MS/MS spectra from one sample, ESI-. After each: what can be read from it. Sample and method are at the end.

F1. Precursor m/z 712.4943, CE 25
221.001 / 4 C10H6O4P-
255.233 / 34 C16H31O2-
277.217 / 100 C18H29O2-
279.233 / 20 C18H31O2-
280.236 / 16
281.249 / 10 C18H33O2-
282.253 / 8
301.212 / 14
452.279 / 10 C21H43NO7P-
712.497 / 28 precursor
Interpretation: Ion C39H71NO8P-, likely [M-H]- of C39H72NO8P; structure open. Class: Glycerophospholipids. Confidence 0.94. Retention time: 522 s.

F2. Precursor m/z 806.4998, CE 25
108.021 / 12
110.947 / 14
112.934 / 11
133.996 / 11
152.995 / 29
162.123 / 13
168.063 / 11
180.854 / 12
208.882 / 10
230.058 / 15 C9H13NO4P-
255.233 / 100 C16H31O2-
282.252 / 15
327.232 / 20 C22H31O2-
353.422 / 11
391.225 / 53 C19H36O6P-
409.233 / 26
621.755 / 12
719.468 / 51
Interpretation: Level 3: PS 16:0_22:6 | C44H74NO10P | [M-H]-. Retention time: 522 s.

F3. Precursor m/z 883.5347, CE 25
78.958 / 12 O3P-
110.933 / 9
133.896 / 7
152.995 / 16 C3H6O5P-
281.248 / 11 C18H33O2-
283.264 / 40 C18H35O2-
301.225 / 12
303.232 / 28 C20H31O2-
327.232 / 10 C22H31O2-
396.755 / 8
419.259 / 36 C28H35O3-
579.299 / 8
723.497 / 33 C41H72O8P-
805.493 / 10
883.535 / 100 precursor
Interpretation: Ion C47H80O13P-, likely [M-H]- of C47H81O13P; structure open. Class: Glycerophospholipids. Confidence 1.00. Retention time: 522 s.

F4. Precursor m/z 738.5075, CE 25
140.011 / 4
196.038 / 4 C5H11NO5P-
255.233 / 9 C16H31O2-
277.182 / 4
277.217 / 100 C18H29O2-
279.198 / 3
279.233 / 66 C18H31O2-
281.248 / 35 C18H33O2-
301.209 / 9
303.233 / 24 C20H31O2-
452.279 / 3
478.291 / 6
738.509 / 44 precursor
Interpretation: PE 36:4, C41H74NO8P, [M-H]-; phosphatidylethanolamine by its class-specific fragments. Retention time: 524 s.

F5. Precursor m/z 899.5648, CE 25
78.958 / 4
110.944 / 3
152.995 / 4 C3H6O5P-
255.028 / 17 C7H12O8P-
283.264 / 20 C18H35O2-
301.214 / 10
303.233 / 28 C20H31O2-
487.017 / 3
495.181 / 3
595.326 / 9 C28H52O11P-
899.565 / 100 precursor
Interpretation: The ion is C48H84O13P-. Confidence 0.94. Retention time: 525 s.

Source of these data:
Sample origin: Mus musculus
MS platform: Thermo Q Exactive Plus Orbitrap
Sample metadata: time: 3 h NAC; material: liver; treatment: 24 h fasting then N-acetylcysteine; genotype: wild type; method: negative mode, reversed phase C18; chromatography: Reversed phase; ACQUITY UPLC CSH C18 (100 x 2.1mm,1.7um)
Title: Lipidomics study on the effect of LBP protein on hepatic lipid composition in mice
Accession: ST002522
